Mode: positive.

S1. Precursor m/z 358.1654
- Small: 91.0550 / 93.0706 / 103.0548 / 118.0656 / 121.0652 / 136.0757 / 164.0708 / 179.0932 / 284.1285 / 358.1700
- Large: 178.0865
Ion formula C20H24NO5+; adduct and structure open. Confidence 0.96. CE 27.5.
Annotated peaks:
121.0652 C8H9O+
164.0708 C9H10NO2+ (C11H14O3 lost)
178.0865 C10H12NO2+ (C10H12O3 lost)
284.1285 C17H18NO3+ (C3H6O2 lost)
358.1700 C20H24NO5+ (precursor)

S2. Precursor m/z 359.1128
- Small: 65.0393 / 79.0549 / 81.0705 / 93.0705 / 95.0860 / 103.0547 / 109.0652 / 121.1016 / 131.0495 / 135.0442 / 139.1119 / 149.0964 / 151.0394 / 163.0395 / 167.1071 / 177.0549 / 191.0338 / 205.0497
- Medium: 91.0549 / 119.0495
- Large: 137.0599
Ion formula C19H19O7+; adduct and structure open. Confidence 0.99. CE 27.5.
Annotated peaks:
91.0549 C7H7+
93.0705 C7H9+
119.0495 C8H7O+
121.1016 C9H13+
137.0599 C8H9O2+

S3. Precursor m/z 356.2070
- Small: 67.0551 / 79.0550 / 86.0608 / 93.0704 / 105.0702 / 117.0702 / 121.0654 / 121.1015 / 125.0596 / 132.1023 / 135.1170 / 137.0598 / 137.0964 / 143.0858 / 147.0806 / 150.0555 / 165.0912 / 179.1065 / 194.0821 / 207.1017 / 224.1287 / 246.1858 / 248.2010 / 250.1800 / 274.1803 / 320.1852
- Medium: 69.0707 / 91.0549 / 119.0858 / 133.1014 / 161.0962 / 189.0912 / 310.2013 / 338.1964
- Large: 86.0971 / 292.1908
Ion C18H30NO6+, likely [M+H]+ of C18H29NO6; structure open. Class: Carboxylic acids and derivatives. Confidence 0.96. CE 27.5.
Annotated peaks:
69.0707 C5H9+
86.0971 C5H12N+
91.0549 C7H7+
105.0702 C8H9+
119.0858 C9H11+
121.1015 C9H13+
132.1023 C6H14NO2+
133.1014 C10H13+
135.1170 C10H15+
137.0964 C9H13O+
147.0806 C10H11O+
161.0962 C11H13O+ (C7H17NO5 lost)
165.0912 C10H13O2+ (C8H17NO4 lost)
189.0912 C12H13O2+ (C6H17NO4 lost)
246.1858 C16H24NO+ (C2H6O5 lost)
248.2010 C16H26NO+ (C2H4O5 lost)
250.1800 C15H24NO2+ (C3H6O4 lost)
274.1803 C17H24NO2+ (CH6O4 lost)
292.1908 C17H26NO3+ (CH2O2 + H2O lost)
310.2013 C17H28NO4+ (CH2O2 lost)
338.1964 C18H28NO5+ (H2O lost)

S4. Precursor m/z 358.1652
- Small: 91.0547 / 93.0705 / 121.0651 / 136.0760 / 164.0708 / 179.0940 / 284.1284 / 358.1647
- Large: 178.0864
Ion formula C20H24NO5+; adduct and structure open. Confidence 0.96. CE 27.5.
Annotated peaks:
121.0651 C8H9O+
164.0708 C9H10NO2+ (C11H14O3 lost)
178.0864 C10H12NO2+ (C10H12O3 lost)
284.1284 C17H18NO3+ (C3H6O2 lost)
358.1647 C20H24NO5+ (precursor)

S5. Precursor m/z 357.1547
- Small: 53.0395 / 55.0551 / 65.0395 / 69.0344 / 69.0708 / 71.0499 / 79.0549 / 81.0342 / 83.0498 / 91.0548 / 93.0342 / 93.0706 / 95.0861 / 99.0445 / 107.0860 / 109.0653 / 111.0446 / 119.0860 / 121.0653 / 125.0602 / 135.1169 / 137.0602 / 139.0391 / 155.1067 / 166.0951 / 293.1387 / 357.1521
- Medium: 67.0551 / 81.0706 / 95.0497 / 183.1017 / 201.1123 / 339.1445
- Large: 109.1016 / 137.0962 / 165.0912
Ion C17H25O8+; neutral C17H24O8, RDBE 6; structure open. CE 27.5.
Annotated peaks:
67.0551 C5H7+
81.0342 C5H5O+
81.0706 C6H9+
93.0706 C7H9+
95.0497 C6H7O+
95.0861 C7H11+
109.1016 C8H13+
111.0446 C6H7O2+
119.0860 C9H11+
137.0602 C8H9O2+
137.0962 C9H13O+
155.1067 C9H15O2+
165.0912 C10H13O2+ (C7H12O6 lost)
183.1017 C10H15O3+ (C7H10O5 lost)
201.1123 C10H17O4+ (C7H8O4 lost)
339.1445 C17H23O7+ (H2O lost)
357.1521 C17H25O8+ (precursor)

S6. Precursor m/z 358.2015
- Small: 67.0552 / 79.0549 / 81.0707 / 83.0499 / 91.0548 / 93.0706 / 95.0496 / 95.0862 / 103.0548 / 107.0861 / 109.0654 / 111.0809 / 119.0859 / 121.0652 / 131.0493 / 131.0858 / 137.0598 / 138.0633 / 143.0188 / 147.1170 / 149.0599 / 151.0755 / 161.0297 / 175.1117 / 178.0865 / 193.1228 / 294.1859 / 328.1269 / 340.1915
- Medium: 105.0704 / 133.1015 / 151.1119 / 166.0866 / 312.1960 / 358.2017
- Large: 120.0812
Ion formula C21H28NO4+; adduct and structure open. Class: Carboxylic acids and derivatives. Confidence 0.99. CE 27.5.
Annotated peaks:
81.0707 C6H9+
91.0548 C7H7+
93.0706 C7H9+
103.0548 C8H7+
105.0704 C8H9+
109.0654 C7H9O+
119.0859 C9H11+
120.0812 C8H10N+
121.0652 C8H9O+
133.1015 C10H13+
147.1170 C11H15+
151.1119 C10H15O+
166.0866 C9H12NO2+ (C12H16O2 lost)
178.0865 C10H12NO2+ (C11H16O2 lost)
312.1960 C20H26NO2+ (CH2O2 lost)
358.2017 C21H28NO4+ (precursor)

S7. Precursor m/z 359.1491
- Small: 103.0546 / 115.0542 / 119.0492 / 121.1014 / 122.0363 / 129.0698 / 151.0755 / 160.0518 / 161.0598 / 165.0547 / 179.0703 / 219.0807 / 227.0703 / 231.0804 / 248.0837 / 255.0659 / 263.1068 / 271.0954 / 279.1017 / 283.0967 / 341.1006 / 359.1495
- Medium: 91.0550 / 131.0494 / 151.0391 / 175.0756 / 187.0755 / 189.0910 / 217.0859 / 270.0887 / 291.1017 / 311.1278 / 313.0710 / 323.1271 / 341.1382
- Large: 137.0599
Tentative: pinoresinol (C20H22O6, [M+H]+), COc1cc(C2OCC3C(c4ccc(O)c(OC)c4)OCC23)ccc1O, or a close isomer. Class: Lignans, neolignans and related compounds > Furanoid lignans. CE 27.5.
Annotated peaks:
129.0698 C10H9+
137.0599 C8H9O2+
151.0755 C9H11O2+
175.0756 C11H11O2+ (C9H12O4 lost)
187.0755 C12H11O2+ (C8H12O4 lost)
189.0910 C12H13O2+ (C8H10O4 lost)
217.0859 C13H13O3+ (C7H10O3 lost)
227.0703 C14H11O3+ (C6H12O3 lost)
231.0804 C17H11O+ (C3H12O5 lost)
255.0659 C15H11O4+ (C5H12O2 lost)
263.1068 C18H15O2+ (C2H8O4 lost)
270.0887 C16H14O4+•
279.1017 C18H15O3+ (C2H8O3 lost)
283.0967 C17H15O4+ (C3H8O2 lost)
291.1017 C19H15O3+ (CH8O3 lost)
311.1278 C19H19O4+ (CH4O2 lost)
341.1382 C20H21O5+ (H2O lost)
359.1495 C20H23O6+ (precursor)

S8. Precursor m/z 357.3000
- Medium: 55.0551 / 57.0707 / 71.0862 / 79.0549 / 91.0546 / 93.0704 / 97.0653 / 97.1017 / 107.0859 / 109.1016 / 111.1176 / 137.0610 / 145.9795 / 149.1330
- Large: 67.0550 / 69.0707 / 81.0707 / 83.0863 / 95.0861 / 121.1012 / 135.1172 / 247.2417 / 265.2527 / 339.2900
[M+H]+ of MG 18:1, C21H40O4. Confidence 0.95. CE 27.5.
Annotated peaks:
55.0551 C4H7+
57.0707 C4H9+
67.0550 C5H7+
69.0707 C5H9+
71.0862 C5H11+
79.0549 C6H7+
81.0707 C6H9+
83.0863 C6H11+
91.0546 C7H7+
93.0704 C7H9+
95.0861 C7H11+
97.0653 C6H9O+
97.1017 C7H13+
107.0859 C8H11+
109.1016 C8H13+
111.1176 C8H15+
121.1012 C9H13+
135.1172 C10H15+
137.0610 C8H9O2+
149.1330 C11H17+
247.2417 C18H31+ (C3H10O4 lost)
265.2527 C18H33O+ (C3H8O3 lost)
339.2900 C21H39O3+ (H2O lost)

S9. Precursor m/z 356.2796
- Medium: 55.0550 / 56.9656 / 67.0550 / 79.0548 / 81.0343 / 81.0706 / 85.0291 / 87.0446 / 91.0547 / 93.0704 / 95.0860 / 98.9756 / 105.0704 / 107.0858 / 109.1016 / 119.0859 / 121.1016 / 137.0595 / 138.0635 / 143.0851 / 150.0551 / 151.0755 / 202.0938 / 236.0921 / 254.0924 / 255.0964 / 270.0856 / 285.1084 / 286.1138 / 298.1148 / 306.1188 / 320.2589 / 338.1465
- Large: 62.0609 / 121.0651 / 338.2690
Ion C20H38NO4+, likely [M+H]+ of C20H37NO4; structure open. Confidence 0.92. CE 27.5.
Annotated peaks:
55.0550 C4H7+
62.0609 C2H8NO+
67.0550 C5H7+
79.0548 C6H7+
81.0343 C5H5O+
81.0706 C6H9+
85.0291 C4H5O2+
87.0446 C4H7O2+
91.0547 C7H7+
93.0704 C7H9+
95.0860 C7H11+
105.0704 C8H9+
107.0858 C8H11+
109.1016 C8H13+
119.0859 C9H11+
121.0651 C8H9O+
121.1016 C9H13+
137.0595 C8H9O2+
143.0851 C11H11+
150.0551 C8H8NO2+
151.0755 C9H11O2+
320.2589 C20H34NO2+ (2 H2O lost)
338.2690 C20H36NO3+ (H2O lost)

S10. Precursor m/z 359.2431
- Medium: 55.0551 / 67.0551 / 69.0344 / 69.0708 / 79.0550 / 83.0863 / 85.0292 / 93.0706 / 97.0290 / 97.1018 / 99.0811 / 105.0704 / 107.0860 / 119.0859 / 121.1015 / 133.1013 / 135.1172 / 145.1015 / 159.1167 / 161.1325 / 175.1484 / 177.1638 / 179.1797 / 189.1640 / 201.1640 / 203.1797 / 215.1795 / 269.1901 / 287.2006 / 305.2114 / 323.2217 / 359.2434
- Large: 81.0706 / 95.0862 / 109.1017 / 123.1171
Ion C19H35O6+, likely [M+H]+ of C19H34O6; structure open. Confidence 0.72. CE 27.5.
Annotated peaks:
55.0551 C4H7+
67.0551 C5H7+
69.0344 C4H5O+
69.0708 C5H9+
79.0550 C6H7+
81.0706 C6H9+
83.0863 C6H11+
85.0292 C4H5O2+
93.0706 C7H9+
95.0862 C7H11+
97.0290 C5H5O2+
97.1018 C7H13+
99.0811 C6H11O+
105.0704 C8H9+
107.0860 C8H11+
109.1017 C8H13+
119.0859 C9H11+
121.1015 C9H13+
123.1171 C9H15+
133.1013 C10H13+
135.1172 C10H15+
145.1015 C11H13+
159.1167 C12H15+
161.1325 C12H17+ (C7H18O6 lost)
175.1484 C13H19+ (C6H16O6 lost)
177.1638 C13H21+ (C6H14O6 lost)
179.1797 C13H23+ (C6H12O6 lost)
189.1640 C14H21+ (C5H14O6 lost)
215.1795 C16H23+ (C3H12O6 lost)
269.1901 C19H25O+ (H10O5 lost)
287.2006 C19H27O2+ (H8O4 lost)
305.2114 C19H29O3+ (3 H2O lost)
323.2217 C19H31O4+ (2 H2O lost)
359.2434 C19H35O6+ (precursor)

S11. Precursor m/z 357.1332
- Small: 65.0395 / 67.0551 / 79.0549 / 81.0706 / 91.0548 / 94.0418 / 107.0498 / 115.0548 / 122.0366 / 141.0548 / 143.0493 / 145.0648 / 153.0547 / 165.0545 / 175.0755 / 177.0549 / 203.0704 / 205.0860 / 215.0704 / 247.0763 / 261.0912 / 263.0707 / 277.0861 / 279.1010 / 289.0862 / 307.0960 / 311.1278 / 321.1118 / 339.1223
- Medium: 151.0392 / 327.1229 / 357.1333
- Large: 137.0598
Ion formula C20H21O6+; adduct and structure open. Confidence 1.00. CE 27.5.
Structure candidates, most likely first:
Pluviatilol, COc1cc(C2OCC3C(c4ccc5c(c4)OCO5)OCC23)ccc1O as [M+H]+: 0.30
6-hydroxypinoresinol, COc1cc(C2OCC3C2COC3(O)c2ccc(O)c(OC)c2)ccc1O as [M+H-H2O]+: 0.22
4alpha-hydroxypinoresinol, COc1cc(C2OC(O)C3C(c4ccc(O)c(OC)c4)OCC23)ccc1O as [M+H-H2O]+: 0.08
COc1cc(C2OCC3(OC3c3ccc(O)c(OC)c3)C2CO)ccc1O as [M+H-H2O]+: 0.05
other: 0.35
Annotated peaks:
137.0598 C8H9O2+
143.0493 C10H7O+
151.0392 C8H7O3+
203.0704 C12H11O3+ (C8H10O3 lost)
321.1118 C20H17O4+ (2 H2O lost)
327.1229 C19H19O5+ (CH2O lost)
357.1333 C20H21O6+ (precursor)

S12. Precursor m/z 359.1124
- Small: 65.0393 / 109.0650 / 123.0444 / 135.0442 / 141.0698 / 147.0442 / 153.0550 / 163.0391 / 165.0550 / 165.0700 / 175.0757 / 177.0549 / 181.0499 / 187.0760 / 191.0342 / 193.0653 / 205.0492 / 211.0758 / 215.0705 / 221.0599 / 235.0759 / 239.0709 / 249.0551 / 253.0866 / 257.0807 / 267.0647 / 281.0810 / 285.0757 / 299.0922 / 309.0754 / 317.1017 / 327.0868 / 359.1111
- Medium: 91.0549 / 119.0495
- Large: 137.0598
Ion formula C19H19O7+; adduct and structure open. Confidence 0.99. CE 27.5.
Annotated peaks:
91.0549 C7H7+
119.0495 C8H7O+
137.0598 C8H9O2+
165.0550 C9H9O3+ (C10H10O4 lost)
285.0757 C16H13O5+ (C3H6O2 lost)
317.1017 C17H17O6+ (C2H2O lost)
359.1111 C19H19O7+ (precursor)

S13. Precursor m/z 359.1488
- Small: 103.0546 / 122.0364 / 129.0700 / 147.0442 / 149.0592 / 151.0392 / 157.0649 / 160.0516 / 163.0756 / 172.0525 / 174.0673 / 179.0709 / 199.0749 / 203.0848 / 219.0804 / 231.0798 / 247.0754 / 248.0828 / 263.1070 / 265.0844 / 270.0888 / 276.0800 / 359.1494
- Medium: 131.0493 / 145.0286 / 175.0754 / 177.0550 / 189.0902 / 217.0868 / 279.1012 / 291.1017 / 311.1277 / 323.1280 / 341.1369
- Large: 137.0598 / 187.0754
Level 3: C20H22O6 | [M+H]+ | pinoresinol or isomer | COc1cc(C2OCC3C(c4ccc(O)c(OC)c4)OCC23)ccc1O. (Lignans, neolignans and related compounds / Furanoid lignans). CE 27.5.
Annotated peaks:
129.0700 C10H9+
137.0598 C8H9O2+
157.0649 C11H9O+
175.0754 C11H11O2+ (C9H12O4 lost)
177.0550 C10H9O3+ (C10H14O3 lost)
187.0754 C12H11O2+ (C8H12O4 lost)
199.0749 C13H11O2+ (C7H12O4 lost)
217.0868 C13H13O3+ (C7H10O3 lost)
247.0754 C17H11O2+ (C3H12O4 lost)
263.1070 C18H15O2+ (C2H8O4 lost)
291.1017 C19H15O3+ (CH8O3 lost)
311.1277 C19H19O4+ (CH4O2 lost)
323.1280 C20H19O4+ (2 H2O lost)
359.1494 C20H23O6+ (precursor)

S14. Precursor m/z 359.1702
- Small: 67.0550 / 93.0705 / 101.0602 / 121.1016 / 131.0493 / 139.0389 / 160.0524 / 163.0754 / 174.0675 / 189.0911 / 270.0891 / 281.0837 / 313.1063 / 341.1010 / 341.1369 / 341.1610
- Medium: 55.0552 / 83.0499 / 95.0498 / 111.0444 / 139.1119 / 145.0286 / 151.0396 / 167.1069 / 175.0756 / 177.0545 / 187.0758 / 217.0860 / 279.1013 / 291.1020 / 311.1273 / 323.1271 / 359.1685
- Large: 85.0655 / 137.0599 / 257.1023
Best ion formula, uncertain: C17H27O8+. Confidence 0.80. CE 27.5.
Annotated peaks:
55.0552 C4H7+
67.0550 C5H7+
83.0499 C5H7O+
85.0655 C5H9O+
93.0705 C7H9+
95.0498 C6H7O+
101.0602 C5H9O2+
111.0444 C6H7O2+
121.1016 C9H13+
131.0493 C9H7O+
137.0599 C8H9O2+
139.0389 C7H7O3+
139.1119 C9H15O+
145.0286 C9H5O2+
151.0396 C8H7O3+
163.0754 C10H11O2+ (C7H16O6 lost)
167.1069 C10H15O2+ (C7H12O6 lost)
175.0756 C11H11O2+ (C6H16O6 lost)
177.0545 C10H9O3+ (C7H18O5 lost)
187.0758 C12H11O2+ (C5H16O6 lost)
189.0911 C12H13O2+ (C5H14O6 lost)
257.1023 C12H17O6+ (C5H10O2 lost)
341.1610 C17H25O7+ (H2O lost)
359.1685 C17H27O8+ (precursor)

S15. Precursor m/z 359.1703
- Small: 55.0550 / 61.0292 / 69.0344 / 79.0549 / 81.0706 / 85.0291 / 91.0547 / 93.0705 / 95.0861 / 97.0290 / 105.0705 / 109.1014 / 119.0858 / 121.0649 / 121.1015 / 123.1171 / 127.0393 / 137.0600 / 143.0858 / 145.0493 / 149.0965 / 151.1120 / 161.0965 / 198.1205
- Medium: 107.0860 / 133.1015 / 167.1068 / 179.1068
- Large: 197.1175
Ion C17H27O8+, likely [M+H]+ of C17H26O8; structure open. Confidence 0.99. CE 27.5.
Annotated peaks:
85.0291 C4H5O2+
93.0705 C7H9+
105.0705 C8H9+
107.0860 C8H11+
119.0858 C9H11+
121.1015 C9H13+
133.1015 C10H13+
149.0965 C10H13O+
151.1120 C10H15O+
161.0965 C11H13O+ (C6H14O7 lost)
167.1068 C10H15O2+ (C7H12O6 lost)
179.1068 C11H15O2+ (C6H12O6 lost)
197.1175 C11H17O3+ (C6H10O5 lost)

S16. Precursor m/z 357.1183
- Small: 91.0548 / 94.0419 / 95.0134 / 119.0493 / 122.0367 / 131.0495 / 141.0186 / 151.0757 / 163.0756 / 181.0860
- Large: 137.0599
Ion formula C16H21O9+; adduct and structure open. Confidence 0.98. CE 27.5.
Annotated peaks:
137.0599 C8H9O2+

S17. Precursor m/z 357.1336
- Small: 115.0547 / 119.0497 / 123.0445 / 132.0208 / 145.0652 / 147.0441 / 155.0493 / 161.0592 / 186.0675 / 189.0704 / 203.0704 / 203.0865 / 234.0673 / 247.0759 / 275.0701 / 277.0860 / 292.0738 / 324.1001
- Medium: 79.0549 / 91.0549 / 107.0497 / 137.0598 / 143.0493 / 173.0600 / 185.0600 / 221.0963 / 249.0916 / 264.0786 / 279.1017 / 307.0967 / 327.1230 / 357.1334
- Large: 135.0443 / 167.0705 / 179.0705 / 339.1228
Ion formula C20H21O6+; adduct and structure open. Confidence 0.99. CE 27.5.
Annotated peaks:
79.0549 C6H7+
91.0549 C7H7+
107.0497 C7H7O+
115.0547 C9H7+
119.0497 C8H7O+
123.0445 C7H7O2+
135.0443 C8H7O2+
137.0598 C8H9O2+
143.0493 C10H7O+
145.0652 C10H9O+
147.0441 C9H7O2+
155.0493 C11H7O+
161.0592 C10H9O2+ (C10H12O4 lost)
167.0705 C9H11O3+ (C11H10O3 lost)
173.0600 C11H9O2+ (C9H12O4 lost)
179.0705 C10H11O3+ (C10H10O3 lost)
185.0600 C12H9O2+ (C8H12O4 lost)
189.0704 C15H9+ (C5H12O6 lost)
203.0704 C12H11O3+ (C8H10O3 lost)
203.0865 C16H11+ (C4H10O6 lost)
221.0963 C16H13O+ (C4H8O5 lost)
247.0759 C17H11O2+ (C3H10O4 lost)
249.0916 C17H13O2+ (C3H8O4 lost)
264.0786 C17H12O3+•
275.0701 C18H11O3+ (C2H10O3 lost)
277.0860 C18H13O3+ (C2H8O3 lost)
279.1017 C18H15O3+ (C2H6O3 lost)
307.0967 C19H15O4+ (CH6O2 lost)
327.1230 C19H19O5+ (CH2O lost)
339.1228 C20H19O5+ (H2O lost)
357.1334 C20H21O6+ (precursor)

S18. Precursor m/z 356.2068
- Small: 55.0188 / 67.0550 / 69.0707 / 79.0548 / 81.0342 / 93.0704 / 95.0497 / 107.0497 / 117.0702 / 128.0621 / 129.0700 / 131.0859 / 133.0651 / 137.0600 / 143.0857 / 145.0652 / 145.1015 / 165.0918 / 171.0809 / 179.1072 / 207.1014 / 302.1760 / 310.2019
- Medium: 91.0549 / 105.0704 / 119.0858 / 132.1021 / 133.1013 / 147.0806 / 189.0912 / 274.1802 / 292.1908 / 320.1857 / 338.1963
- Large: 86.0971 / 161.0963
Ion formula C18H30NO6+; adduct and structure open. Class: Carboxylic acids and derivatives. Confidence 1.00. CE 27.5.
Annotated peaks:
55.0188 C3H3O+
69.0707 C5H9+
86.0971 C5H12N+
91.0549 C7H7+
105.0704 C8H9+
117.0702 C9H9+
119.0858 C9H11+
129.0700 C10H9+
132.1021 C6H14NO2+
133.0651 C9H9O+
133.1013 C10H13+
143.0857 C11H11+
147.0806 C10H11O+
161.0963 C11H13O+ (C7H17NO5 lost)
189.0912 C12H13O2+ (C6H17NO4 lost)
274.1802 C17H24NO2+ (CH6O4 lost)
292.1908 C17H26NO3+ (CH2O2 + H2O lost)
320.1857 C18H26NO4+ (2 H2O lost)
338.1963 C18H28NO5+ (H2O lost)

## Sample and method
Organism listed for the study: Osmanthus fragrans
Instrument: Q Exactive
Data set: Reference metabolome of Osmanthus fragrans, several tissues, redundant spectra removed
